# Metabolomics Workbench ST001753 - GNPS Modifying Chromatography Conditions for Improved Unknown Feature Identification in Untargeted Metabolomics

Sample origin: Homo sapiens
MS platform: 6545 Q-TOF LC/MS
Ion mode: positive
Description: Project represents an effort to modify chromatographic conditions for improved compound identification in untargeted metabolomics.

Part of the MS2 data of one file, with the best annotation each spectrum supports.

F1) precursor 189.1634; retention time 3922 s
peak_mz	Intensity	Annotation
55.0546	45	C4H7+ (C10H14 lost)
67.0539	20	C5H7+ (C9H14 lost)
81.0696	20	C6H9+ (C8H12 lost)
91.0544	100	C7H7+ (C7H14 lost)
105.0696	46	C8H9+ (C6H12 lost)
119.0858	33	C9H11+ (C5H10 lost)
121.1013	16	C9H13+ (C5H8 lost)
133.1003	33	C10H13+ (C4H8 lost)
144.0424	15
147.1153	18	C11H15+ (C3H6 lost)
Interpretation: Composition C14H21+; not identified further. (p = 1.00)

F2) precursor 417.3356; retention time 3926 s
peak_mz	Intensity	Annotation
97.1011	46	C7H13+
215.1751	10
255.2083	28	C19H27+ (C8H18O3 lost)
257.2240	18	C19H29+ (C8H16O3 lost)
273.2205	100	C19H29O+ (C8H16O2 lost)
330.1444	19
353.3189	47	C26H41+ (CH2O2 + H2O lost)
371.3281	30	C26H43O+ (CH2O2 lost)
399.2142	11
417.3354	18	C27H45O3+ (precursor)
Interpretation: Composition C27H45O3+; not identified further. (p = 0.98)

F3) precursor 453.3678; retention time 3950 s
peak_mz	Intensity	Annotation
71.0859	5	C5H11+
73.0278	5	C3H5O2+
208.1682	6	C13H22NO+
209.1986	5
210.1845	100	C13H24NO+
227.2111	48	C13H27N2O+
228.2135	6
417.3461	11	C26H45N2O2+ (2 H2O lost)
435.3640	6
453.3694	5	C26H49N2O4+ (precursor)
Interpretation: Ion formula probably C26H49N2O4+. (p = 0.85)

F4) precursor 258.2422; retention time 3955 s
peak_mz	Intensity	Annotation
43.0546	81	C3H7+
44.0504	34	C2H6N+
57.0711	57
62.0605	43	C2H8NO+ (C13H24O lost)
71.0863	36	C5H11+ (C10H21NO2 lost)
72.0450	39	C3H6NO+ (C12H26O lost)
104.1074	46
155.0076	15
230.2462	100	C14H32NO+ (CO lost)
240.2309	90	C15H30NO+ (H2O lost)
Interpretation: Fragments are those of a N-acylethanolamine. Mass fits NAE 13:0, C15H31NO2, as [M+H]+. The spectrum gives chain length, not branching or attachment site.

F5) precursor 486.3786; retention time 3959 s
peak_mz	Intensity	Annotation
60.0812	3	C3H10N+
81.0710	2
85.0282	14	C4H5O2+
144.1037	2
307.2590	2
325.2721	14	C20H37O3+ (C7H15NO3 lost)
326.2797	3
381.2975	3	C23H41O4+ (C4H11NO2 lost)
409.2934	2	C24H41O5+ (C3H11NO lost)
486.3774	100	C27H52NO6+ (precursor)
Interpretation: CAR 20:1;O2, C27H51NO6, [M+H]+; acylcarnitine by its class-specific fragments.

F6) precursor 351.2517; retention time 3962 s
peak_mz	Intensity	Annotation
81.0697	44	C6H9+
95.0832	37
175.1469	73	C13H19+ (C8H16O4 lost)
201.1582	38
287.2322	43
291.2315	40	C19H31O2+ (C2H4O2 lost)
305.2464	94	C20H33O2+ (CH2O2 lost)
315.2291	46	C21H31O2+ (2 H2O lost)
333.2409	100	C21H33O3+ (H2O lost)
351.2491	86	C21H35O4+ (precursor)
Interpretation: Ion formula probably C21H35O4+. (p = 0.84)

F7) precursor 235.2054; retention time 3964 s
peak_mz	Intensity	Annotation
57.0709	34	C4H9+ (C12H18O lost)
67.0541	86	C5H7+ (C11H20O lost)
69.0709	33	C5H9+ (C11H18O lost)
81.0698	52	C6H9+ (C10H18O lost)
91.0545	58	C7H7+ (C9H20O lost)
95.0851	100	C7H11+ (C9H16O lost)
133.1036	32
135.1174	43	C10H15+ (C6H12O lost)
147.1157	78	C11H15+ (C5H12O lost)
203.0690	36
Interpretation: Ion C16H27O+, likely [M+H]+ of C16H26O; structure open. (p = 0.96)

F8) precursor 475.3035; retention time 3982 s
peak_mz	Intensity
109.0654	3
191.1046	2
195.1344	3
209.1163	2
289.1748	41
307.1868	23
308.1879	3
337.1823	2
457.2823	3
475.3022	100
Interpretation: Not annotated.

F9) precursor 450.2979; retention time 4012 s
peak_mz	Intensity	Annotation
56.0500	2	C3H6N+
69.0702	2	C5H9+
71.0730	3
85.0288	2	C4H5O2+
86.0966	31	C5H12N+
124.9999	4	C2H6O4P+
137.1303	3
163.0150	6	C5H8O4P+
391.2234	12	C19H36O6P+ (C3H9N lost)
450.2968	100	C22H45NO6P+ (precursor)
Interpretation: Composition C22H45NO6P+; not identified further. Likely class: Glycerophospholipids. (p = 0.98)

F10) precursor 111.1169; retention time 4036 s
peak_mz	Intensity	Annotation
41.0393	100	C3H5+ (C5H10 lost)
43.0549	10	C3H7+ (C5H8 lost)
55.0548	54	C4H7+ (C4H8 lost)
67.0193	5
69.0706	32	C5H9+ (C3H6 lost)
69.9840	6
80.0613	4
83.0106	4
83.0764	4
91.0560	3
Interpretation: Composition C8H15+; not identified further. (p = 1.00)

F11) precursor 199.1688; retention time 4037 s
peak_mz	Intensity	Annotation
41.0390	12	C3H5+ (C9H18O2 lost)
43.0546	42	C3H7+ (C9H16O2 lost)
55.0548	31	C4H7+ (C8H16O2 lost)
57.0699	5	C4H9+ (C8H14O2 lost)
69.0699	100	C5H9+ (C7H14O2 lost)
70.0739	6
83.0856	5	C6H11+ (C6H12O2 lost)
91.0554	3
111.1164	8	C8H15+ (C4H8O2 lost)
122.9478	3
Interpretation: Composition C12H23O2+; not identified further. (p = 1.00).
Candidates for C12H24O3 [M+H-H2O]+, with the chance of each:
- CC(C)C(=O)OCC(C)(C)C(O)C(C)C, p=0.11
- something else, p=0.89

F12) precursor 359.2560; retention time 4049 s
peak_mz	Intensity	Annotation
67.0545	100	C5H7+
79.0539	44	C6H7+
81.0701	42	C6H9+
91.0545	73	C7H7+
93.0698	67	C7H9+
95.0856	57	C7H11+
105.0702	40	C8H9+
107.0857	39	C8H11+
129.0547	39	C6H9O3+
131.0855	50	C10H11+
Interpretation: Composition C23H35O3+; not identified further. (p = 1.00)

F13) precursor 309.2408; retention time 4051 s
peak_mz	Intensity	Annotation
67.0546	69	C5H7+
81.0701	100	C6H9+
83.0855	35	C6H11+
93.0697	48	C7H9+
95.0852	50	C7H11+
109.1006	41	C8H13+
121.1008	99	C9H13+ (C10H20O3 lost)
135.1161	82	C10H15+ (C9H18O3 lost)
149.1330	34	C11H17+ (C8H16O3 lost)
277.2134	53
Interpretation: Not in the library, but it fragments like FA 20:3 offset by +1.9793 = +O -CH2. Ion C19H33O3+, neutral C19H32O3. The link is tentative.

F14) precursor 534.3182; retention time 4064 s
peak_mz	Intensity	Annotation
86.0961	20	C5H12N+
104.1062	8	C5H14NO+
146.9805	15	C2H5NaO4P+
249.2162	3
329.2690	3
351.2483	5	C19H36NaO4+ (C5H14NO4P lost)
475.2407	100	C21H41NaO8P+ (C3H9N lost)
476.2458	9
516.3652	7
534.3148	77	C24H50NNaO8P+ (precursor)
Interpretation: Ion C24H50NNaO8P+, likely [M+Na]+ of C24H50NO8P; structure open. (p = 0.95)

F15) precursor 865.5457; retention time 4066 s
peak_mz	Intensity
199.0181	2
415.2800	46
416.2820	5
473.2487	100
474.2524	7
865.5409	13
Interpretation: Unassigned.

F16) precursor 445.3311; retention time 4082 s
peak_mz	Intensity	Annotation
81.0694	10	C6H9+
95.0862	11	C7H11+
100.1116	9
271.2020	15
313.2158	10	C21H29O2+ (C7H16O2 lost)
339.2290	8
385.3065	15	C26H41O2+ (C2H4O2 lost)
409.3073	32	C28H41O2+ (2 H2O lost)
427.3172	17	C28H43O3+ (H2O lost)
445.3304	100	C28H45O4+ (precursor)
Interpretation: Composition C28H45O4+; not identified further. (p = 0.97)

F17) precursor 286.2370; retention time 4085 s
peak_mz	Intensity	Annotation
43.0552	23
57.0701	59	C4H9+
69.0695	9	C5H9+
71.0860	40	C5H11+
76.0394	100	C2H6NO2+
81.0700	15	C6H9+
85.1012	10	C6H13+
95.0860	17	C7H11+ (C9H21NO3 lost)
164.8711	10
201.0523	6
Interpretation: Neutral formula C16H31NO3 ([M+H]+); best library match Gly-C14:0, SMILES CCCCCCCCCCCCCC(=O)NCC(=O)O. Chain, branch and double-bond positions are not determined.

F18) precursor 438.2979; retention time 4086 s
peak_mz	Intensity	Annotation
86.0966	8	C5H12N+
104.1068	17	C5H14NO+
124.9988	4	C2H6O4P+
166.0612	5	C5H13NO3P+
184.0722	100	C5H15NO4P+
185.0780	2
438.2965	41	C21H45NO6P+ (precursor)
Interpretation: Ion C21H45NO6P+, likely [M+H]+ of C21H44NO6P; structure open. Likely class: Glycerophospholipids. (p = 0.96)

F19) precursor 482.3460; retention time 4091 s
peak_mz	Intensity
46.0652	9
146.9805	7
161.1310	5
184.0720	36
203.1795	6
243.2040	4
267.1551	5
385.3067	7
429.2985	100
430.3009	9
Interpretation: No confident match or formula.

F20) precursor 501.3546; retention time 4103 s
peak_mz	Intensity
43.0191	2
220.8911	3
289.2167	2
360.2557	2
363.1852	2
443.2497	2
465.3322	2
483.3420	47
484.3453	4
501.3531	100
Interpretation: No confident match or formula.

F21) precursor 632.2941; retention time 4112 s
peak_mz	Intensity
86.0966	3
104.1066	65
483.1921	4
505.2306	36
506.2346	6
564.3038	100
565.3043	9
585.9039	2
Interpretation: Unassigned.

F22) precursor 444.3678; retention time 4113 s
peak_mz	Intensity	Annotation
60.0814	10	C3H10N+
85.0283	65	C4H5O2+
100.1106	5	C6H14N+
103.0393	3	C4H7O3+
131.0878	2
144.0999	6
145.0467	6
265.2511	3	C18H33O+ (C7H17NO4 lost)
381.3068	2
444.3673	100	C25H50NO5+ (precursor)
Interpretation: acylcarnitine; CAR 18:0;O; C25H49NO5; [M+H]+. Only the carbons, unsaturation and extra oxygens of the chain are known.

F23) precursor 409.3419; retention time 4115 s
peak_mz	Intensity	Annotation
84.0806	100	C5H10N+
129.1018	5	C6H13N2O+
130.0849	12	C6H12NO2+
147.1118	11	C6H15N2O2+
346.3087	12	C23H40NO+ (CH5NO2 lost)
409.3421	16	C24H45N2O3+ (precursor)
Interpretation: Ion C24H45N2O3+, likely [M+H]+ of C24H44N2O3; structure open. Likely class: Carboxylic acids and derivatives. (p = 0.99)

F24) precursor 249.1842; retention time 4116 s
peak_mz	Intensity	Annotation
79.0539	42	C6H7+ (C10H18O2 lost)
81.0696	73	C6H9+ (C10H16O2 lost)
91.0537	37	C7H7+ (C9H18O2 lost)
93.0693	100	C7H9+ (C9H16O2 lost)
95.0852	37	C7H11+ (C9H14O2 lost)
107.0854	63	C8H11+ (C8H14O2 lost)
109.1010	38	C8H13+ (C8H12O2 lost)
119.0848	37	C9H11+ (C7H14O2 lost)
121.1002	61	C9H13+ (C7H12O2 lost)
133.0992	51
Interpretation: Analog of FA 18:4; mass difference -28.0313, -C2H4. Ion C16H25O2+, neutral C16H24O2. Suggests C2H4 fewer (chain two carbons shorter). The formula is firmer than the structure.

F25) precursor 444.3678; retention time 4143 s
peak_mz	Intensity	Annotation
57.0710	2
60.0813	8	C3H10N+
83.0861	2
85.0283	63	C4H5O2+
97.1023	2
144.1026	3	C7H14NO2+
145.0486	11	C6H9O4+
367.2809	2
385.2931	2
444.3661	100	C25H50NO5+ (precursor)
Interpretation: Lipid: CAR 18:0;O (C25H49NO5, [M+H]+). The places of the oxygens and of any double bond are not determined.

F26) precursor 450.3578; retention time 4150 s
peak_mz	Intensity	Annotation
43.0547	7	C3H7+
60.0812	19	C3H10N+
67.0547	6	C5H7+
71.0865	7	C5H11+
81.0695	9	C6H9+
83.0863	6	C6H11+
85.0286	50	C4H5O2+
85.0666	7
95.0857	12	C7H11+
450.3557	100	C27H48NO4+ (precursor)
Interpretation: Composition C27H48NO4+; not identified further. Likely class: Fatty Acyls. (p = 0.99)

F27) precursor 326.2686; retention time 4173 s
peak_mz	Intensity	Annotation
44.0497	22
45.0338	91	C2H5O+
57.0700	78	C4H9+
62.0600	18
71.0855	82	C5H11+
85.1002	35	C6H13+
89.0593	37
121.0634	100	C8H9O+
165.0894	21	C10H13O2+ (C9H23NO lost)
183.0998	31	C10H15O3+ (C9H21N lost)
Interpretation: Composition C19H36NO3+; not identified further. (p = 1.00)

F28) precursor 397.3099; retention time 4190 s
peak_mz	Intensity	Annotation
81.0697	44	C6H9+
95.0859	16	C7H11+
105.0692	15	C8H9+
109.1008	17	C8H13+
131.0857	16	C10H11+
145.1009	31	C11H13+
147.1152	23
159.1155	48	C12H15+
161.1311	23	C12H17+
397.3078	100	C27H41O2+ (precursor)
Interpretation: Composition C27H41O2+; not identified further. Likely class: Steroids and steroid derivatives. (p = 1.00).
Candidates, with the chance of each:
- 3beta,7alpha-Dihydroxy-5-cholestenoate, CC(CCCC(C)C1CCC2C3C(O)C=C4CC(O)CCC4(C)C3CCC12C)C(=O)O as [M+H-2H2O]+, p=0.22
- CC(CCCC(C)C1CCC2C3C=CC4=CC(O)CCC4(C)C3CCC12C)C(=O)O as [M+H-H2O]+, p=0.04
- 3beta,4beta-dihydroxycholest-5-en-26-oate, CC(CCCC(C)C1CCC2C3CC=C4C(O)C(O)CCC4(C)C3CCC12C)C(=O)O as [M+H-2H2O]+, p=0.04
- something else, p=0.70

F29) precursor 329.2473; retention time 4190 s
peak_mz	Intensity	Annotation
69.0695	37	C5H9+
71.0860	58	C5H11+
117.0690	71	C9H9+
119.0846	50	C9H11+
131.0855	70	C10H11+ (C12H22O2 lost)
133.1017	43	C10H13+ (C12H20O2 lost)
145.1007	40	C11H13+ (C11H20O2 lost)
159.1163	43	C12H15+ (C10H18O2 lost)
187.1448	40
329.2458	100	C22H33O2+ (precursor)
Interpretation: Composition C22H33O2+; not identified further. (p = 1.00)

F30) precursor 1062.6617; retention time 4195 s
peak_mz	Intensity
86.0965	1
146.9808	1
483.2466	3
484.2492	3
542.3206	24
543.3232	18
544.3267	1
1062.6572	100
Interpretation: Not annotated.

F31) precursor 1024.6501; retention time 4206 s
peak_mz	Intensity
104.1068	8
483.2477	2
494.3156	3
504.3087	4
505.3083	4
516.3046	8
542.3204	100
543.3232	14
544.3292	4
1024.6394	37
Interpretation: Not annotated.

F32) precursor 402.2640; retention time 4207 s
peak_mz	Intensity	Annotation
158.0959	5	C11H12N+
159.1032	11	C11H13N+•
172.1120	3
270.1835	3	C18H24NO+ (C6H12O3 lost)
287.1869	22	C18H25NO2+•
288.1935	5	C18H26NO2+ (C6H10O2 lost)
300.1950	4	C19H26NO2+ (C5H10O2 lost)
356.2570	67	C23H34NO2+ (CH2O2 lost)
357.2632	3
402.2622	100	C24H36NO4+ (precursor)
Interpretation: Ion C24H36NO4+, likely [M+H]+ of C24H35NO4; structure open. Likely class: Carboxylic acids and derivatives. (p = 0.97)

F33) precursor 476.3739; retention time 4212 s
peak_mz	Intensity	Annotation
60.0811	13	C3H10N+
67.0545	6	C5H7+
69.0706	3	C5H9+
81.0697	9	C6H9+
85.0283	29	C4H5O2+
93.0696	6	C7H9+
107.0847	5	C8H11+
121.1008	5	C9H13+
135.1163	4	C10H15+
476.3717	100	C29H50NO4+ (precursor)
Interpretation: Lipid: CAR 22:4 (C29H49NO4, [M+H]+). The chain is known only by its carbons and double bonds.

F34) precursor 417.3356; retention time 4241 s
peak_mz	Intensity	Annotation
69.0695	20	C5H9+
95.0851	22	C7H11+
97.0645	100	C6H9O+
109.1006	19
177.1261	75	C12H17O+
223.2054	15	C15H27O+ (C12H18O2 lost)
271.2036	22	C19H27O+ (C8H18O2 lost)
381.3138	61	C27H41O+ (2 H2O lost)
399.3232	91	C27H43O2+ (H2O lost)
417.3346	63	C27H45O3+ (precursor)
Interpretation: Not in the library, but it fragments like 7alpha-Hydroxy-4-cholesten-3-one (CC(C)CCCC(C)C1CCC2C3C(O)C=C4CC(=O)CCC4(C)C3CCC12C) offset by +15.9949 = +O. That gives C27H44O3 ([M+H]+). The formula is firmer than the structure.

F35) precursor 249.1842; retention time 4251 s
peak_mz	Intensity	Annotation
55.0551	49	C4H7+ (C12H18O2 lost)
79.0545	47	C6H7+ (C10H18O2 lost)
91.0538	61	C7H7+ (C9H18O2 lost)
93.0697	94	C7H9+ (C9H16O2 lost)
95.0857	68	C7H11+ (C9H14O2 lost)
105.0694	67	C8H9+ (C8H16O2 lost)
107.0859	64	C8H11+ (C8H14O2 lost)
119.0851	71	C9H11+ (C7H14O2 lost)
121.1009	100	C9H13+ (C7H12O2 lost)
135.1169	52	C10H15+ (C6H10O2 lost)
Interpretation: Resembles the [M+H-H2O]+ spectrum of FA 18:3;O (m/z 277.2162); the precursor differs by -C2H4. Ion formula C16H25O2+. The link is tentative.

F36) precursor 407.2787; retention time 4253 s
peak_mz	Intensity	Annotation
81.0701	36	C6H9+
125.0597	35	C7H9O2+
213.1634	54	C16H21+ (C8H18O5 lost)
231.1716	47
249.1840	89	C16H25O2+ (C8H14O3 lost)
259.1685	33	C17H23O2+ (C7H16O3 lost)
353.2452	100	C24H33O2+ (3 H2O lost)
371.2558	48	C24H35O3+ (2 H2O lost)
389.2684	68	C24H37O4+ (H2O lost)
407.2751	33	C24H39O5+ (precursor)
Interpretation: Composition C24H39O5+; not identified further. (p = 0.99)

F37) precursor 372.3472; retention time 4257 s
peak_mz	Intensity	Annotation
57.0703	57	C4H9+
69.0698	64	C5H9+
71.0860	43	C5H11+
81.0698	34	C6H9+
83.0855	100	C6H11+
95.0853	44	C7H11+
97.1012	56	C7H13+
109.1014	41	C8H13+
111.1156	31	C8H15+
123.1160	33	C9H15+
Interpretation: Composition C22H46NO3+; not identified further. (p = 0.99)

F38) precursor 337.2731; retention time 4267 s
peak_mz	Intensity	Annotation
55.0539	44	C4H7+
57.0337	28	C3H5O+
67.0546	98	C5H7+
69.0698	79	C5H9+
79.0539	39	C6H7+
81.0696	45	C6H9+
93.0695	26	C7H9+
95.0853	100	C7H11+
109.1010	53	C8H13+
337.2709	92	C21H37O3+ (precursor)
Interpretation: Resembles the [M+H-H2O]+ spectrum of MG 18:1 (m/z 339.2894); the precursor differs by -H2. That gives C21H37O3+. The formula is firmer than the structure.
